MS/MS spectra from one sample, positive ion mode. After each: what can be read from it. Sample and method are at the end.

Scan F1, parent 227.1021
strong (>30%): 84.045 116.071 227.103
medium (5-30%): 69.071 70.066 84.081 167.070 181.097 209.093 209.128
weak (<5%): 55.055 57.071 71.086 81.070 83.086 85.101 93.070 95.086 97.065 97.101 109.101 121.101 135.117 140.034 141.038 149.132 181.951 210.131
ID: [M+H]+ of C10H14N2O4. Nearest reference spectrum PyroGlu-Pro, O=C1CCC(C(=O)N2CCCC2C(=O)O)N1; the fit is partial, so an isomer is as likely. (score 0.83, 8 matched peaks). RT = 3.0 min.
Peak formulas, by exact mass: 227.103: precursor | 209.093: C10H13N2O3+ (loss of H2O) | 181.097: C9H13N2O2+ (loss of CH2O2) | 116.071: C5H10NO2+ | 84.081: C5H10N+ | 84.045: C4H6NO+ | 70.066: C4H8N+

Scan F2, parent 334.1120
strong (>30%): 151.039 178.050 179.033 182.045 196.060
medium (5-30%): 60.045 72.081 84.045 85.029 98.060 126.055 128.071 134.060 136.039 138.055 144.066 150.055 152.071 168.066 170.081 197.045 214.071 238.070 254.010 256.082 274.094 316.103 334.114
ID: Composition C13H20NO9+; not identified further. RT = 3.0 min.
Peak formulas, by exact mass: 334.114: precursor | 316.103: C13H18NO8+ (loss of H2O) | 238.070: C11H12NO5+ (loss of C2H8O4) | 214.071: C9H12NO5+ | 197.045: C9H9O5+ | 196.060: C9H10NO4+ | 182.045: C8H8NO4+ | 179.033: C9H7O4+ | 178.050: C9H8NO3+ | 170.081: C8H12NO3+ | 168.066: C8H10NO3+ | 152.071: C8H10NO2+ | 151.039: C8H7O3+ | 150.055: C8H8NO2+ | 144.066: C6H10NO3+ | 138.055: C7H8NO2+ | 136.039: C7H6NO2+ | 134.060: C8H8NO+ | 128.071: C6H10NO2+ | 126.055: C6H8NO2+ | 98.060: C5H8NO+ | 85.029: C4H5O2+ | 84.045: C4H6NO+ | 72.081: C4H10N+ | 60.045: C2H6NO+

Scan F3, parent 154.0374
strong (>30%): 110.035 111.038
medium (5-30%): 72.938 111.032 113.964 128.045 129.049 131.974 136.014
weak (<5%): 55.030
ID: Unassigned. RT = 3.0 min

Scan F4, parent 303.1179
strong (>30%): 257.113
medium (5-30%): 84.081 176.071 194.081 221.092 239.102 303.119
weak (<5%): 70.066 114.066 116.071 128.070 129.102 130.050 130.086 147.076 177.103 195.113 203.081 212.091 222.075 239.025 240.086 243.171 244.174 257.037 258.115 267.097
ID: C12H19N2O7+; most likely C12H18N2O7 as [M+H]+. No structure assigned. RT = 3.1 min.
Candidates for C12H18N2O7 [M+H]+, with the chance of each: NC(CCCCN1C(=O)CC(O)(CC(=O)O)C1=O)C(=O)O (0.08) | 6-amino-4-(2-amino-2-carboxyethyl)-5-oxonon-3-enedioic acid, NC(CC(=CCC(=O)O)C(=O)C(N)CCC(=O)O)C(=O)O (0.04) | NC(CCCCNC(=O)CC(=CC(=O)O)C(=O)O)C(=O)O (in silico) (0.04) | NC(CCCCNC(=O)C(=CC(=O)O)CC(=O)O)C(=O)O (in silico) (0.03) | something else (0.81)
Peak formulas, by exact mass: 303.119: precursor | 257.113: C11H17N2O5+ (loss of CH2O2) | 239.102: C11H15N2O4+ (loss of CH2O2 + H2O) | 221.092: C11H13N2O3+ (loss of CH6O4) | 194.081: C10H12NO3+ | 176.071: C10H10NO2+ | 84.081: C5H10N+

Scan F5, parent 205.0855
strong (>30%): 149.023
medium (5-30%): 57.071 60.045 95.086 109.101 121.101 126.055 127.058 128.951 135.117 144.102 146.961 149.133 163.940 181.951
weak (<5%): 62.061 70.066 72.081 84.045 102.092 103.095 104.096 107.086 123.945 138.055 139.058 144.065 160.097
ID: Composition C12H13O3+; not identified further. RT = 3.1 min.
Peak formulas, by exact mass: 149.023: C8H5O3+ (loss of C4H8) | 121.101: C9H13+ (loss of C3O3) | 57.071: C4H9+

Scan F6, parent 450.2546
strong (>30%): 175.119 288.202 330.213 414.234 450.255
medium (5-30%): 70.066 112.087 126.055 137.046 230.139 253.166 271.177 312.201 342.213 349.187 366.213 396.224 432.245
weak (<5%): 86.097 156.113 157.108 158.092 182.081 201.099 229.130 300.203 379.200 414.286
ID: C18H36N5O8+; most likely C18H35N5O8 as [M+H]+. No structure assigned. RT = 3.1 min.
Peak formulas, by exact mass: 450.255: precursor | 432.245: C18H34N5O7+ (loss of H2O) | 414.234: C18H32N5O6+ (loss of 2 H2O) | 396.224: C18H30N5O5+ (loss of 3 H2O) | 349.187: C17H25N4O4+ | 330.213: C14H28N5O4+ | 312.201: C13H30NO7+ | 300.203: C13H26N5O3+ | 288.202: C12H26N5O3+ | 253.166: C12H21N4O2+ | 182.081: C9H12NO3+ | 175.119: C6H15N4O2+ | 158.092: C6H12N3O2+ | 157.108: C6H13N4O+ | 137.046: C5H5N4O+ | 126.055: C6H8NO2+ | 112.087: C5H10N3+ | 70.066: C4H8N+

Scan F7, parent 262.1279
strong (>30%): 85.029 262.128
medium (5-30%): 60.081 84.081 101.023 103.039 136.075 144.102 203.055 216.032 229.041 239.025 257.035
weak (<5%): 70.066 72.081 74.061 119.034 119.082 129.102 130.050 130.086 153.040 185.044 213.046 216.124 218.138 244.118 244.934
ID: acylcarnitine; CAR 4:1;O2; C11H19NO6; [M+H]+. RT = 3.2 min.
Peak formulas, by exact mass: 262.128: precursor | 216.124: C10H18NO4+ (loss of CH2O2) | 203.055: C8H11O6+ (loss of C3H9N) | 185.044: C8H9O5+ (loss of C3H11NO) | 144.102: C7H14NO2+ | 136.075: C8H10NO+ | 103.039: C4H7O3+ | 101.023: C4H5O3+ | 85.029: C4H5O2+ | 84.081: C5H10N+ | 60.081: C3H10N+

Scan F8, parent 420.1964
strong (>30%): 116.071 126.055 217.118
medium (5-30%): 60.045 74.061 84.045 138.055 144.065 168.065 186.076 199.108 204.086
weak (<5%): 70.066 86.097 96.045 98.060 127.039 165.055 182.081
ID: C17H30N3O9+; most likely C17H29N3O9 as [M+H]+. No structure assigned. RT = 3.2 min.
Candidates for C17H29N3O9 [M+H]+, with the chance of each: CC(=O)NC1C(OC(C)C(N)C(=O)N2CCCC2C(=O)O)OC(CO)C(O)C1O (in silico) (0.20) | something else (0.80)
Peak formulas, by exact mass: 217.118: C9H17N2O4+ | 204.086: C8H14NO5+ | 199.108: C9H15N2O3+ | 186.076: C8H12NO4+ | 168.065: C8H10NO3+ | 144.065: C6H10NO3+ | 138.055: C7H8NO2+ | 126.055: C6H8NO2+ | 116.071: C5H10NO2+ | 84.045: C4H6NO+ | 74.061: C3H8NO+ | 60.045: C2H6NO+

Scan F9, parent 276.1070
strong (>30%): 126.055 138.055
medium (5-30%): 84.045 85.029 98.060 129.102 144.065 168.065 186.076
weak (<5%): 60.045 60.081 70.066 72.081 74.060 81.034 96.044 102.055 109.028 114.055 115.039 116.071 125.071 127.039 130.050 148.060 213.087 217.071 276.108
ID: Composition C11H18NO7+; not identified further. RT = 3.2 min.
Peak formulas, by exact mass: 276.108: precursor | 186.076: C8H12NO4+ (loss of C3H6O3) | 168.065: C8H10NO3+ | 144.065: C6H10NO3+ | 138.055: C7H8NO2+ | 126.055: C6H8NO2+ | 98.060: C5H8NO+ | 85.029: C4H5O2+ | 84.045: C4H6NO+

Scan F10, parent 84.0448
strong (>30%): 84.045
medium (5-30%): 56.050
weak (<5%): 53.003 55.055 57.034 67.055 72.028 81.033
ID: Not annotated. RT = 3.2 min

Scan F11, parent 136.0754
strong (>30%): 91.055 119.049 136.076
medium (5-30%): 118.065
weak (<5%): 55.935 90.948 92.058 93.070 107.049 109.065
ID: Composition C8H10NO+; not identified further. RT = 3.2 min.
Peak formulas, by exact mass: 136.076: precursor | 119.049: C8H7O+ (loss of NH3) | 118.065: C8H8N+ (loss of H2O) | 91.055: C7H7+ (loss of CH3NO)

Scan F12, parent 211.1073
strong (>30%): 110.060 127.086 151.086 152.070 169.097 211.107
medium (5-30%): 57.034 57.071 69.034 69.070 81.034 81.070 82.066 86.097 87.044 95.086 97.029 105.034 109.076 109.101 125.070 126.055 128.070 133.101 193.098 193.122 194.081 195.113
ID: Composition C10H15N2O3+; not identified further. RT = 3.2 min.
Peak formulas, by exact mass: 211.107: precursor | 194.081: C10H12NO3+ (loss of NH3) | 193.098: C10H13N2O2+ (loss of H2O) | 169.097: C8H13N2O2+ (loss of C2H2O) | 152.070: C8H10NO2+ (loss of C2H5NO) | 151.086: C8H11N2O+ (loss of C2H4O2) | 128.070: C6H10NO2+ (loss of C4H5NO) | 127.086: C6H11N2O+ (loss of C4H4O2) | 126.055: C6H8NO2+ (loss of C4H7NO) | 125.070: C6H9N2O+ (loss of C4H6O2) | 110.060: C6H8NO+ | 109.101: C8H13+ | 109.076: C6H9N2+ | 105.034: C7H5O+ | 97.029: C5H5O2+ | 95.086: C7H11+ | 87.044: C4H7O2+ | 86.097: C5H12N+ | 82.066: C5H8N+ | 81.070: C6H9+ | 81.034: C5H5O+ | 69.070: C5H9+ | 69.034: C4H5O+ | 57.071: C4H9+ | 57.034: C3H5O+

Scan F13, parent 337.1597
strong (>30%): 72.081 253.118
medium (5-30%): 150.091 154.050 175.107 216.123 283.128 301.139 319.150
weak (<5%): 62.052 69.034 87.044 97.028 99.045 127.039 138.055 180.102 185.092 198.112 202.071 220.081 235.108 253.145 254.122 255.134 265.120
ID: C13H25N2O8+; most likely C13H24N2O8 as [M+H]+. No structure assigned. RT = 3.2 min.
Peak formulas, by exact mass: 319.150: C13H23N2O7+ (loss of H2O) | 301.139: C13H21N2O6+ (loss of 2 H2O) | 283.128: C13H19N2O5+ (loss of 3 H2O) | 253.118: C12H17N2O4+ (loss of CH8O4) | 220.081: C8H14NO6+ | 216.123: C10H18NO4+ | 198.112: C10H16NO3+ | 175.107: C7H15N2O3+ | 154.050: C7H8NO3+ | 150.091: C9H12NO+ | 72.081: C4H10N+

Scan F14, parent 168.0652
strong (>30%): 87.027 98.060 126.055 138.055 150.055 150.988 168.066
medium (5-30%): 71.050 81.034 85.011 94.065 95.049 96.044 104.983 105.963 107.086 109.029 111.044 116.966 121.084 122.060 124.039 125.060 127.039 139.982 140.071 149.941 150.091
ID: Composition C8H10NO3+; not identified further. RT = 3.3 min.
Peak formulas, by exact mass: 168.066: precursor | 150.055: C8H8NO2+ (loss of H2O) | 140.071: C7H10NO2+ (loss of CO) | 138.055: C7H8NO2+ (loss of CH2O) | 127.039: C6H7O3+ (loss of C2H3N) | 126.055: C6H8NO2+ (loss of C2H2O) | 125.060: C7H9O2+ (loss of HNCO) | 124.039: C6H6NO2+ (loss of C2H4O) | 122.060: C7H8NO+ (loss of CH2O2) | 111.044: C6H7O2+ (loss of C2H3NO) | 109.029: C6H5O2+ (loss of C2H5NO) | 98.060: C5H8NO+ (loss of C3H2O2) | 96.044: C5H6NO+ (loss of C3H4O2) | 95.049: C6H7O+ (loss of C2H3NO2) | 94.065: C6H8N+ (loss of C2H2O3) | 81.034: C5H5O+ (loss of C3H5NO2) | 71.050: C4H7O+ (loss of C4H3NO2)

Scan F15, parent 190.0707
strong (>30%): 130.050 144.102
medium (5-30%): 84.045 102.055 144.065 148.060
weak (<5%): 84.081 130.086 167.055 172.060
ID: C7H11NO5, seen as [M+H]+. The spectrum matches N-acetyl-dl-glutamic acid, CC(=O)NC(CCC(=O)O)C(=O)O (MSI level 2). Regioisomers cannot be ruled out by MS2. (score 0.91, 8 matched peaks). RT = 3.3 min.
Peak formulas, by exact mass: 172.060: C7H10NO4+ (loss of H2O) | 148.060: C5H10NO4+ (loss of C2H2O) | 144.065: C6H10NO3+ (loss of CH2O2) | 130.050: C5H8NO3+ (piece *CC(NC(C)=O)C(=O)O) | 102.055: C4H8NO2+ (loss of C3H4O3) | 84.081: C5H10N+ | 84.045: C4H6NO+

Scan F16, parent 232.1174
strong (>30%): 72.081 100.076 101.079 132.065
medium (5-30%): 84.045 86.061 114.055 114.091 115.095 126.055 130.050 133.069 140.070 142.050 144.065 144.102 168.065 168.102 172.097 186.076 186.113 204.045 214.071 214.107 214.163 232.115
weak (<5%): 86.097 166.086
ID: C10H18NO5+; most likely C10H17NO5 as [M+H]+. No structure assigned. RT = 3.3 min.
Candidates for C10H17NO5 [M+H]+, with the chance of each: CC(C)C(C(=O)O)N1CC(O)CC1C(=O)O (0.28) | something else (0.72)
Peak formulas, by exact mass: 214.107: C10H16NO4+ (loss of H2O) | 186.113: C9H16NO3+ (loss of CH2O2) | 186.076: C8H12NO4+ (loss of C2H6O) | 172.097: C8H14NO3+ (loss of C2H4O2) | 168.102: C9H14NO2+ (loss of CH2O2 + H2O) | 168.065: C8H10NO3+ (loss of C2H8O2) | 166.086: C9H12NO2+ (loss of CH6O3) | 144.102: C7H14NO2+ (loss of C3H4O3) | 144.065: C6H10NO3+ (loss of C4H8O2) | 142.050: C6H8NO3+ (loss of C4H10O2) | 140.070: C7H10NO2+ (loss of C3H8O3) | 132.065: C5H10NO3+ | 130.050: C5H8NO3+ | 126.055: C6H8NO2+ | 114.091: C6H12NO+ | 114.055: C5H8NO2+ | 100.076: C5H10NO+ | 86.097: C5H12N+ | 86.061: C4H8NO+ | 84.045: C4H6NO+ | 72.081: C4H10N+

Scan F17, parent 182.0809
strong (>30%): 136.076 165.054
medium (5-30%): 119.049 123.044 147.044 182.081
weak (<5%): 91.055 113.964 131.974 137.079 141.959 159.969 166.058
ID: Putatively Tyrosine (C9H11NO3, [M+H]+): NC(Cc1ccc(O)cc1)C(=O)O. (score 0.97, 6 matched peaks). RT = 3.3 min.
Peak formulas, by exact mass: 182.081: precursor | 165.054: C9H9O3+ (loss of NH3) | 147.044: C9H7O2+ (loss of H2O + NH3) | 136.076: C8H10NO+ (loss of CH2O2) | 123.044: C7H7O2+ (loss of C2H5NO) | 119.049: C8H7O+ (loss of CH5NO2) | 91.055: C7H7+ (loss of C2H5NO3)

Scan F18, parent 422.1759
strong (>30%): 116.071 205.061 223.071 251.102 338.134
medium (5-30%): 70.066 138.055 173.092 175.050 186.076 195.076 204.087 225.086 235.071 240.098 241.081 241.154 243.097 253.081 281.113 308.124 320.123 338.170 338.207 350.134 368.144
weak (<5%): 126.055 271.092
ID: C16H28N3O10+; most likely C16H27N3O10 as [M+H]+. No structure assigned. RT = 3.3 min.
Candidates for C16H27N3O10 [M+H]+, with the chance of each: O=C(NCC(=O)N1CCCC1C(=O)O)C(CO)NCC(=O)C(O)C(O)C(O)CO (in silico) (0.12) | something else (0.88)
Peak formulas, by exact mass: 350.134: C16H20N3O6+ (loss of H8O4) | 338.134: C15H20N3O6+ (loss of CH8O4) | 308.124: C14H18N3O5+ | 281.113: C13H17N2O5+ | 271.092: C11H15N2O6+ | 243.097: C10H15N2O5+ | 241.154: C12H21N2O3+ | 241.081: C10H13N2O5+ | 240.098: C10H14N3O4+ | 225.086: C10H13N2O4+ | 223.071: C10H11N2O4+ | 205.061: C10H9N2O3+ | 204.087: C8H14NO5+ | 195.076: C9H11N2O3+ | 186.076: C8H12NO4+ | 175.050: C9H7N2O2+ | 173.092: C7H13N2O3+ | 138.055: C7H8NO2+ | 116.071: C5H10NO2+ | 70.066: C4H8N+

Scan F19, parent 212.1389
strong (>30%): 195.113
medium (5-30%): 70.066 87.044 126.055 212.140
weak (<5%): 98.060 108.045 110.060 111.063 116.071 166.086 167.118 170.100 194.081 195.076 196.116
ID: Composition C10H18N3O2+; not identified further. RT = 3.3 min.
Candidates, with the chance of each: O=C1C2CCCN2C(=O)C2CCCN12 as [M+NH4]+ (0.17) | NCCCC1NC(=O)C2CCCN2C1=O as [M+H]+ (0.04) | something else (0.79)
Peak formulas, by exact mass: 212.140: precursor | 195.113: C10H15N2O2+ (loss of NH3) | 126.055: C6H8NO2+ (loss of C4H10N2) | 116.071: C5H10NO2+ (loss of C5H8N2) | 87.044: C4H7O2+ | 70.066: C4H8N+

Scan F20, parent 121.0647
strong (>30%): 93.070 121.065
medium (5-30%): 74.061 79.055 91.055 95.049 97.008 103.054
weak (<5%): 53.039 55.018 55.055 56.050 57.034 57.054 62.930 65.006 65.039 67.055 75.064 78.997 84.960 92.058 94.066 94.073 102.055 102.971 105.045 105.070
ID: Composition C8H9O+; not identified further. RT = 3.4 min.
Peak formulas, by exact mass: 121.065: precursor | 103.054: C8H7+ (loss of H2O) | 95.049: C6H7O+ (loss of C2H2) | 93.070: C7H9+ (loss of CO) | 91.055: C7H7+ (loss of CH2O) | 79.055: C6H7+ (loss of C2H2O) | 57.034: C3H5O+ (loss of C5H4) | 53.039: C4H5+ (loss of C4H4O)

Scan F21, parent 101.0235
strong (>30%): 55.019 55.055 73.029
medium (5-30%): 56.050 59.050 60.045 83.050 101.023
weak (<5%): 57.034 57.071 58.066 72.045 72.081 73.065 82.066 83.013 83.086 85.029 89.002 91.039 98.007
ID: Composition C4H5O3+; not identified further. RT = 3.4 min.
Candidates for C4H6O4 [M+H-H2O]+, with the chance of each: Succinic acid, O=C(O)CCC(=O)O (0.30) | Methylmalonic acid, CC(C(=O)O)C(=O)O (0.06) | something else (0.64)
Peak formulas, by exact mass: 101.023: precursor | 73.029: C3H5O2+ (loss of CO) | 55.019: C3H3O+ (loss of CH2O2)

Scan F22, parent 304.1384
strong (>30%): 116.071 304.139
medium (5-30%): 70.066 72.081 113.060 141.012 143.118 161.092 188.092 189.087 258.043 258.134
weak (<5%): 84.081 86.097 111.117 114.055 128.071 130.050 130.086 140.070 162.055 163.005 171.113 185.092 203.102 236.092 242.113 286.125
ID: Composition C13H22NO7+; not identified further. Class: Carboxylic acids and derivatives. RT = 3.4 min.
Peak formulas, by exact mass: 304.139: precursor | 258.134: C12H20NO5+ (loss of CH2O2) | 236.092: C12H14NO4+ (loss of CH8O3) | 188.092: C8H14NO4+ | 162.055: C9H8NO2+ | 140.070: C7H10NO2+ | 130.086: C6H12NO2+ | 130.050: C5H8NO3+ | 128.071: C6H10NO2+ | 116.071: C5H10NO2+ | 114.055: C5H8NO2+ | 113.060: C6H9O2+ | 111.117: C8H15+ | 86.097: C5H12N+ | 84.081: C5H10N+ | 72.081: C4H10N+ | 70.066: C4H8N+

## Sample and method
Species: Mus musculus
Treatment: high-fat diet
Dataset: The effect of Hyperoside in High-fat Fed mus on Metabolism
Keywords: hyperin, intestinal flora, transcriptomics, metabolomics
